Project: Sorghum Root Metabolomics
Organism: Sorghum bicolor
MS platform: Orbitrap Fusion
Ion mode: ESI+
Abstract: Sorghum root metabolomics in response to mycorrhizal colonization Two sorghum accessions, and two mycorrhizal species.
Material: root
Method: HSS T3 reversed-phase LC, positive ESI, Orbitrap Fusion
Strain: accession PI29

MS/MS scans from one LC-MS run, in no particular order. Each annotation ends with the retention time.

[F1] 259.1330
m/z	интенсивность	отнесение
90.872	75
147.080	91	C10H11O+ loss of C6H8O2
161.059	440	C10H9O2+ loss of C6H10O
175.075	381	C11H11O2+ loss of C5H8O
189.090	104	C12H13O2+ loss of C4H6O
189.126	82
217.086	999	C13H13O3+ loss of C3H6
217.122	637	C14H17O2+ loss of C2H2O
231.101	189	C14H15O3+ loss of C2H4
259.133	215	precursor
Ion formula C16H19O3+; adduct and structure open. Confidence 0.98. Eluted at 8.8 min.

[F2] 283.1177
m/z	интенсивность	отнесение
81.081	65
105.069	180	C8H9+ loss of C6H10O6
119.085	419	C9H11+ loss of C5H8O6
133.101	764	C10H13+ loss of C4H6O6
147.117	81	C11H15+ loss of C3H4O6
161.096	999	C11H13O+ loss of C3H6O5
175.111	160	C12H15O+ loss of C2H4O5
179.106	395	C11H15O2+ loss of C3H4O4
203.107	68	C13H15O2+ loss of CH4O4
221.118	80
Ion formula C14H19O6+; adduct and structure open. Confidence 1.00. Eluted at 7.4 min.

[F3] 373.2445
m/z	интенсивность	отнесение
84.044	96	C4H6NO+
86.096	410	C5H12N+
129.065	126	C5H9N2O2+
132.102	189	C6H14NO2+
141.066	122	C6H9N2O2+
196.144	999	C10H18N3O+ loss of C7H15NO4
197.128	514	C10H17N2O2+ loss of C7H16N2O3
201.055	322	C12H9O3+ loss of C5H24N4O2
214.155	161	C10H20N3O2+ loss of C7H13NO3
224.139	95	C11H18N3O2+ loss of C6H15NO3
Ion C17H33N4O5+, likely [M+H]+ of C17H32N4O5; structure open. Confidence 0.97. Eluted at 8.6 min.

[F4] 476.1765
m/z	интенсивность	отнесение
105.070	76	C8H9+
127.038	52	C6H7O3+
133.064	142	C9H9O+
161.059	999	C10H9O2+
193.086	210	C11H13O3+
Tentative composition C20H30NO12+. Confidence 0.89. Eluted at 7.8 min.

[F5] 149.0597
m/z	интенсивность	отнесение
91.054	834	C7H7+ loss of C2H2O2
93.069	665	C7H9+ loss of C2O2
95.049	999	C6H7O+ loss of C3H2O
103.054	141	C8H7+ loss of CH2O2
105.044	303
119.013	18
121.064	219	C8H9O+ loss of CO
Ion formula C9H9O2+; adduct and structure open. Confidence 1.00. Eluted at 8.3 min.

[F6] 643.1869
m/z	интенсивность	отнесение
153.018	999	C7H5O4+
195.028	487	C9H7O5+
219.029	412	C11H7O5+
249.039	174	C12H9O6+
261.039	278	C13H9O6+
279.050	170	C13H11O7+
297.060	135	C13H13O8+
301.071	365
313.071	268	C17H13O6+
379.082	214
Ion C28H35O17+, likely [M+H]+ of C28H34O17; structure open. Class: Flavonoids. Confidence 0.92. Eluted at 7.6 min.

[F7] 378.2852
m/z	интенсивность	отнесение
86.059	395	C4H8NO+
98.059	428	C5H8NO+
100.075	163	C5H10NO+
240.231	132	C15H30NO+ loss of C4H10O5
278.248	357	C18H32NO+ loss of CH8O5
288.232	339	C19H30NO+ loss of H10O5
296.258	185	C18H34NO2+ loss of CH6O4
306.242	999	C19H32NO2+ loss of H8O4
324.253	474	C19H34NO3+ loss of 3 H2O
342.264	390	C19H36NO4+ loss of 2 H2O
Ion formula C19H40NO6+; adduct and structure open. Confidence 0.99. Eluted at 8.9 min.

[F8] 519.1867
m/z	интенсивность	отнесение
105.070	86	C8H9+
131.049	138	C9H7O+
133.065	229	C9H9O+
137.060	75	C8H9O2+
151.039	349	C8H7O3+
161.060	999	C10H9O2+
165.054	139	C9H9O3+
187.075	149	C12H11O2+
195.066	119
339.123	71
Ion formula C26H31O11+; adduct and structure open. Confidence 0.98. Eluted at 8.9 min.

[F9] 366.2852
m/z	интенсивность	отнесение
81.070	124	C6H9+
90.054	167	C3H8NO2+
95.085	151	C7H11+
107.085	104	C8H11+
109.100	111	C8H13+
276.232	357	C18H30NO+ loss of H10O5
294.243	433	C18H32NO2+ loss of H8O4
312.253	999	C18H34NO3+ loss of 3 H2O
330.264	662
348.275	177
Ion C18H40NO6+, likely [M+H]+ of C18H39NO6; structure open. Confidence 0.94. Eluted at 8.7 min.

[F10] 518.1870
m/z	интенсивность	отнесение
90.054	101	C3H8NO2+
109.028	146	C6H5O2+
116.034	133	C4H6NO3+
132.065	108	C5H10NO3+
184.096	427	C9H14NO3+
202.107	999	C9H16NO4+
211.096	111	C11H15O4+
220.117	128	C9H18NO5+
234.096	112	C9H16NO6+
328.138	94	C15H22NO7+ loss of C7H10O6
Ion formula C22H32NO13+; adduct and structure open. Confidence 0.98. Eluted at 8.2 min.

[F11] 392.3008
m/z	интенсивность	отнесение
86.059	46	C4H8NO+
88.075	999	C4H10NO+
100.075	43	C5H10NO+
114.091	22
251.234	20
320.261	21
338.270	44
356.280	114
374.290	144
392.301	53	precursor
Ion C20H42NO6+, likely [M+H]+ of C20H41NO6; structure open. Confidence 0.90. Eluted at 9.0 min.

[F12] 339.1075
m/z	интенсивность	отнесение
81.033	128	C5H5O+
91.054	999	C7H7+
97.028	137	C5H5O2+
109.028	121	C6H5O2+
127.039	63	C6H7O3+
145.028	227	C9H5O2+ loss of C7H14O6
147.044	69	C9H7O2+ loss of C7H12O6
175.039	103	C10H7O3+ loss of C6H12O5
177.054	561	C10H9O3+ loss of C6H10O5
207.065	114	C11H11O4+ loss of C5H8O4
Ion formula C16H19O8+; adduct and structure open. Confidence 1.00. Eluted at 9.2 min.

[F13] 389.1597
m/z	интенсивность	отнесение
105.033	999	C7H5O+
113.023	14
123.043	48	C7H7O2+
131.034	17
141.018	122	C6H5O4+
143.945	10
179.070	499	C10H11O3+
197.080	47	C10H13O4+ loss of C11H12O3
Tentative composition C21H25O7+. Confidence 0.87. Eluted at 8.7 min.

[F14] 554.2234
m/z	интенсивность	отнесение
85.028	24
157.064	24	C11H9O+
174.067	59
175.076	32	C11H11O2+
187.075	87	C12H11O2+
189.090	280	C12H13O2+
203.070	35	C12H11O3+
205.051	32
215.070	114	C13H11O3+
233.081	999	C13H13O4+
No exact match. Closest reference: Isolariciresinol 9'-O-glucoside, COc1cc(C2c3cc(O)c(OC)cc3CC(CO)C2COC2OC(CO)C(O)C(O)C2O)ccc1O ([M+NH4]+ 540.2439), shifted by +13.9793 (+O -H2). (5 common, 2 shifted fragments) So [M+NH4]+ of C26H32O12. Treat the relationship as a lead only. Eluted at 9.2 min.

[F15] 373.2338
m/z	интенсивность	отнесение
114.091	754	C6H12NO+
131.049	141	C9H7O+
132.101	52	C6H14NO2+
137.059	230	C8H9O2+
149.060	60	C9H9O2+
163.075	110	C10H11O2+
167.070	54	C9H11O3+
201.054	135	C12H9O3+ loss of C6H24N2O3
228.159	999	C12H22NO3+ loss of C6H11NO3
245.185	47	C12H25N2O3+ loss of C6H8O3
Ion C18H33N2O6+, likely [M+H]+ of C18H32N2O6; structure open. Confidence 0.94. Eluted at 8.9 min.

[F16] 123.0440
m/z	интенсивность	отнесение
95.049	999	C6H7O+ loss of CO
105.033	132	C7H5O+ loss of H2O
105.044	249
Ion C7H7O2+, likely [M+H]+ of C7H6O2; structure open. Confidence 0.94. Eluted at 8.7 min.
Possible structures for C7H6O2 [M+H]+ (probability): 4-hydroxybenzaldehyde, O=Cc1ccc(O)cc1 22%; other 78%

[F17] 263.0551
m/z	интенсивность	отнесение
95.049	48	C6H7O+ loss of C7H4O5
105.033	999	C7H5O+ loss of C6H6O5
161.059	70	C10H9O2+ loss of C3H2O4
181.805	47
189.054	100	C11H9O3+ loss of C2H2O3
245.045	109
Ion C13H11O6+, likely [M+H]+ of C13H10O6; structure open. Confidence 0.97. Eluted at 8.7 min.

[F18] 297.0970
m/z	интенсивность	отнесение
81.033	198	C5H5O+
95.049	85	C6H7O+
97.028	51	C5H5O2+
107.049	999	C7H7O+ loss of C7H10O6
265.087	82
282.090	50
Ion formula C14H17O7+; adduct and structure open. Confidence 1.00. Eluted at 9.3 min.

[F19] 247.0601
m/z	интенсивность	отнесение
97.028	271	C5H5O2+ loss of C8H6O3
103.054	125	C8H7+ loss of C5H4O5
131.049	108	C9H7O+ loss of C4H4O4
135.044	409	C8H7O2+ loss of C5H4O3
161.060	201	C10H9O2+ loss of C3H2O3
163.039	999	C9H7O3+ loss of C4H4O2
191.070	230	C11H11O3+ loss of C2O2
204.042	138	C11H8O4+•
219.065	226	C12H11O4+ loss of CO
247.060	155	precursor
Ion formula C13H11O5+; adduct and structure open. Confidence 1.00. Eluted at 8.6 min.

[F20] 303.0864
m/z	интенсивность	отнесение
86.096	19
133.042	19
137.023	999	C7H5O3+ loss of C9H10O3
137.059	30
151.039	111	C8H7O3+ loss of C8H8O3
153.018	187	C7H5O4+ loss of C9H10O2
163.038	40	C9H7O3+ loss of C7H8O3
167.070	23
171.028	80	C7H7O5+ loss of C9H8O
177.054	111	C10H9O3+ loss of C6H6O3
Ion C16H15O6+, likely [M+H]+ of C16H14O6; structure open. Confidence 0.99. Eluted at 8.9 min.

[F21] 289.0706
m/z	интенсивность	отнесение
135.044	122	C8H7O2+ loss of C7H6O4
145.028	99	C9H5O2+ loss of C6H8O4
153.018	999	C7H5O4+ loss of C8H8O2
156.079	53
163.039	727	C9H7O3+ loss of C6H6O3
171.028	181	C7H7O5+ loss of C8H6O
179.035	59
205.052	57
289.074	61
Level 2: Eriodictyol | C15H12O6 | [M+H]+ | O=C1CC(c2ccc(O)c(O)c2)Oc2cc(O)cc(O)c21 The isomer O=C1c2cc(O)cc(O)c2OCC1c1ccc(O)c(O)c1 fits about as well. Compound class: Flavonoids. Eluted at 8.5 min.

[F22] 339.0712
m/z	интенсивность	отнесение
145.028	117	C9H5O2+ loss of C6H10O7
153.018	95	C7H5O4+ loss of C8H10O5
177.054	230	C10H9O3+ loss of C5H6O6
205.049	482	C11H9O4+ loss of C4H6O5
233.044	59	C12H9O5+ loss of C3H6O4
249.039	999	C12H9O6+ loss of C3H6O3
249.075	376	C13H13O5+ loss of C2H2O4
275.055	58	C14H11O6+ loss of CH2O2 + H2O
293.066	98
295.082	67
Ion C15H15O9+, likely [M+H]+ of C15H14O9; structure open. Confidence 0.98. Eluted at 8.8 min.

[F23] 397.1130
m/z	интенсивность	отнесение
85.028	163	C4H5O2+
87.007	71	C3H3O3+
97.028	72	C5H5O2+
103.054	217	C8H7+
109.028	121	C6H5O2+
127.038	161	C6H7O3+
131.049	953	C9H7O+
149.059	999	C9H9O2+
159.028	118	C6H7O5+
161.059	95	C10H9O2+
Ion C18H21O10+, likely [M+H]+ of C18H20O10; structure open. Confidence 0.75. Eluted at 8.1 min.
Possible structures for C18H20O10 [M+H]+ (probability): O=C(O)CC(=O)OCC1OC(OC(=O)C=Cc2ccccc2)C(O)C(O)C1O (in silico) 17%; other 83%

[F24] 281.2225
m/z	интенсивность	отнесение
81.070	51	C6H9+
123.116	630	C9H15+ loss of C7H14N2O2
142.086	76	C7H12NO2+ loss of C9H17N
180.139	82	C11H18NO+ loss of C5H11NO
208.133	999	C12H18NO2+ loss of C4H11N
211.260	43
281.222	159	precursor
Ion C16H29N2O2+, likely [M+H]+ of C16H28N2O2; structure open. Confidence 0.97. Eluted at 9.2 min.
Possible structures for C16H28N2O2 [M+H]+ (probability): CC(C)C1CC(=O)N(C2CC(C)(C)NC(C)(C)C2)C1=O 23%; CCCC1CC(=O)N(C2CC(C)(C)NC(C)(C)C2)C1=O 8%; other 69%

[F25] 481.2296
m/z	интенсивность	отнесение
95.000	61
120.080	999	C8H10N+
151.039	209	C8H7O3+
173.128	719	C8H17N2O2+
179.837	67
201.123	108	C9H17N2O3+
207.112	87	C11H15N2O2+
281.114	154
297.051	72
319.015	58
Ion C22H33N4O8+, likely [M+H]+ of C22H32N4O8; structure open. Class: Polypeptides. Confidence 0.96. Eluted at 8.9 min.
Possible structures for C22H32N4O8 [M+H]+ (probability): CC(C)CC(NC(=O)C(N)CO)C(=O)NC(Cc1ccccc1)C(=O)NC(CC(=O)O)C(=O)O (in silico) 15%; CCC(C)C(NC(=O)C(N)CO)C(=O)NC(Cc1ccccc1)C(=O)NC(CC(=O)O)C(=O)O (in silico) 6%; other 79%

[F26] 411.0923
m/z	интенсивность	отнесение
81.033	50	C5H5O+
85.028	129	C4H5O2+
87.007	52	C3H3O3+
97.028	59	C5H5O2+
109.028	158	C6H5O2+
127.039	135	C6H7O3+
135.044	100	C8H7O2+
145.028	121	C9H5O2+
159.028	131	C6H7O5+
163.039	999	C9H7O3+
Ion formula C18H19O11+; adduct and structure open. Confidence 0.99. Eluted at 8.3 min.

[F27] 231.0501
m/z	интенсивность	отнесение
81.033	66	C5H5O+ loss of C4H6O6
81.070	162	C6H9+ loss of C3H2O7
85.028	55	C4H5O2+ loss of C5H6O5
87.008	54	C3H3O3+ loss of C6H8O4
105.033	154	C7H5O+ loss of C2H6O6
109.064	38
115.053	46
125.859	36
153.018	999	C7H5O4+ loss of C2H6O3
183.043	38
Tentative composition C9H11O7+. Confidence 0.52. Eluted at 9.0 min.
Possible structures for C9H10O7 [M+H]+ (probability): 3,5,7-trioxononanedioic acid, O=C(O)CC(=O)CC(=O)CC(=O)CC(=O)O 20%; other 80%

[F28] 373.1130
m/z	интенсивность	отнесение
86.096	61
95.049	28	C6H7O+
105.033	999	C7H5O+
123.043	52	C7H7O2+
131.117	40
137.060	38
141.018	90	C6H5O4+
179.070	259	C10H11O3+ loss of C6H10O7
201.054	159	C12H9O3+ loss of C4H12O7
242.151	39
Formula C16H20O10, ion [M+H]+. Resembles 6-(3-benzoyloxy-2-hydroxypropoxy)-3,4,5-trihydroxyoxane-2-carboxylic acid (O=C(OCC(O)COC1OC(C(=O)O)C(O)C(O)C1O)c1ccccc1) but not peak for peak; possibly an isomer. Belongs to Organic oxygen compounds > Organooxygen compounds. Eluted at 8.7 min.

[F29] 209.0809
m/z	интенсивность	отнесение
91.054	591	C7H7+ loss of C4H6O4
93.069	152	C7H9+ loss of C4H4O4
95.049	392	C6H7O+ loss of C5H6O3
103.054	292	C8H7+ loss of C3H6O4
106.041	999	C7H6O+•
121.064	880	C8H9O+ loss of C3H4O3
134.036	191	C8H6O2+•
137.059	289	C8H9O2+ loss of C3H4O2
148.051	147	C9H8O2+•
149.059	398	C9H9O2+ loss of C2H4O2
Ion formula C11H13O4+; adduct and structure open. Confidence 1.00. Eluted at 8.9 min.

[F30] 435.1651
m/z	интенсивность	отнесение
107.049	206	C7H7O+
121.028	999	C7H5O2+
121.064	100	C8H9O+
135.044	70	C8H7O2+
149.059	267	C9H9O2+
153.091	82	C9H13O2+
177.054	166	C10H9O3+
181.049	87	C9H9O4+
181.086	119	C10H13O3+
209.080	94	C11H13O4+
Ion formula C22H27O9+; adduct and structure open. Confidence 0.94. Eluted at 9.3 min.
Possible structures for C22H26O9 [M+H]+ (probability): Inflatin D, COc1cc(=O)oc2c1C(OC1OC(C)C(C)c3oc(=O)cc(OC)c31)OC(C)C2C 12%; other 88%

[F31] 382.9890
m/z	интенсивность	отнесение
241.049	28
242.056	15
245.026	32
270.052	226	C15H10O5+•
273.021	237	C14H9O4S+ loss of CH2O4S
285.023	31
301.016	471	C15H9O5S+ loss of H2O3S
302.024	81
302.991	20
303.032	999	C15H11O5S+ loss of SO3
Ion C15H11O8S2+, likely [M+H]+ of C15H10O8S2; structure open. Confidence 0.91. Eluted at 9.1 min.

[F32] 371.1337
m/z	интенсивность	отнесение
121.064	453	C8H9O+
133.064	421	C9H9O+
133.101	434	C10H13+
137.096	297	C9H13O+
149.059	838	C9H9O2+
161.059	518	C10H9O2+
167.070	742	C9H11O3+
177.054	300	C10H9O3+ loss of C7H14O6
181.085	268	C10H13O3+ loss of C7H10O6
193.086	999	C11H13O3+ loss of C6H10O6
Ion formula C17H23O9+; adduct and structure open. Confidence 1.00. Eluted at 8.9 min.

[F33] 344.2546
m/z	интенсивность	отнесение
86.096	999	C5H12N+
102.037	69
102.109	61
185.164	422	C10H21N2O+ loss of C7H13NO3
Ion formula C17H34N3O4+; adduct and structure open. Confidence 0.91. Eluted at 9.2 min.
Possible structures for C17H33N3O4 [M+H]+ (probability): Ile-Val-Ile, CCC(C)C(N)C(=O)NC(C(=O)NC(C(=O)O)C(C)CC)C(C)C 5%; Leu-Val-Ile, CCC(C)C(NC(=O)C(NC(=O)C(N)CC(C)C)C(C)C)C(=O)O 5%; Leu-Val-Leu, CC(C)CC(N)C(=O)NC(C(=O)NC(CC(C)C)C(=O)O)C(C)C 4%; Ile-Val-Leu, CCC(C)C(N)C(=O)NC(C(=O)NC(CC(C)C)C(=O)O)C(C)C 4%; other 82%

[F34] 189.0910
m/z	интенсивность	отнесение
128.062	163	C10H8+•
129.069	499	C10H9+ loss of C2H4O2
131.049	132	C9H7O+ loss of C3H6O
145.064	112	C10H9O+ loss of C2H4O
146.072	100	C10H10O+•
155.060	93
158.072	153	C11H10O+•
159.044	101	C10H7O2+ loss of C2H6
174.067	999	C11H10O2+•
189.091	167	precursor
Ion formula C12H13O2+; adduct and structure open. Confidence 1.00. Eluted at 9.2 min.

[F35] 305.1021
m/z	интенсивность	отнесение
87.994	39
119.049	83	C8H7O+ loss of C8H10O5
130.979	36
138.092	39
139.039	999	C7H7O3+ loss of C9H10O3
147.044	188	C9H7O2+ loss of C7H10O4
151.039	62	C8H7O3+ loss of C8H10O3
179.070	56	C10H11O3+ loss of C6H6O3
244.759	40
298.033	39
Ion C16H17O6+, likely [M+H]+ of C16H16O6; structure open. Confidence 0.99. Eluted at 8.6 min.
Possible structures for C16H16O6 [M+H]+ (probability): Meciadanol, COC1Cc2c(O)cc(O)cc2OC1c1ccc(O)c(O)c1 27%; Symplocosidin, COc1cc(C2Oc3cc(O)cc(O)c3CC2O)ccc1O 17%; 4'-O-Methylcatechin, COc1ccc(C2Oc3cc(O)cc(O)c3CC2O)cc1O 12%; COC1(c2ccc(O)c(O)c2)CCc2c(O)cc(O)cc2O1 3%; other 41%

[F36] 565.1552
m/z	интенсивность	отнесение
295.059	305	C17H11O5+
325.070	437	C18H13O6+
337.070	363	C19H13O6+
349.070	427
379.081	999
391.081	380
397.091	251	C21H17O8+ loss of C5H12O6
403.081	231
409.092	320
433.091	272	C24H17O8+ loss of C2H12O6
[M+H]+, C26H28O14, O=c1cc(-c2ccc(O)cc2)oc2c(C3OC(CO)C(O)C(O)C3O)c(O)c(C3OCC(O)C(O)C3O)c(O)c12, Isoschaftoside [level 2]. Compound class: Phenylpropanoids and polyketides > Flavonoids. Eluted at 8.4 min.

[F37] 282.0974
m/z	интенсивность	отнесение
88.039	340	C3H6NO2+ loss of C10H10O4
91.054	115	C7H7+ loss of C6H9NO6
93.069	445	C7H9+ loss of C6H7NO6
95.049	93	C6H7O+ loss of C7H9NO5
107.049	466	C7H7O+ loss of C6H9NO5
121.064	999	C8H9O+ loss of C5H7NO5
149.059	394	C9H9O2+ loss of C4H7NO4
178.007	64
193.032	399
195.047	99
Ion C13H16NO6+, likely [M+H]+ of C13H15NO6; structure open. Class: Carboxylic acids and derivatives. Confidence 0.97. Eluted at 8.3 min.

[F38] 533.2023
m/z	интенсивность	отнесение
131.049	496	C9H7O+
137.059	983	C8H9O2+
163.075	999	C10H11O2+
167.069	141	C9H11O3+
187.075	154	C12H11O2+
191.070	233	C11H11O3+
205.085	160	C12H13O3+
217.085	376	C13H13O3+
231.101	192	C14H15O3+
285.076	278	C16H13O5+
Ion formula C27H33O11+; adduct and structure open. Confidence 0.95. Eluted at 9.0 min.
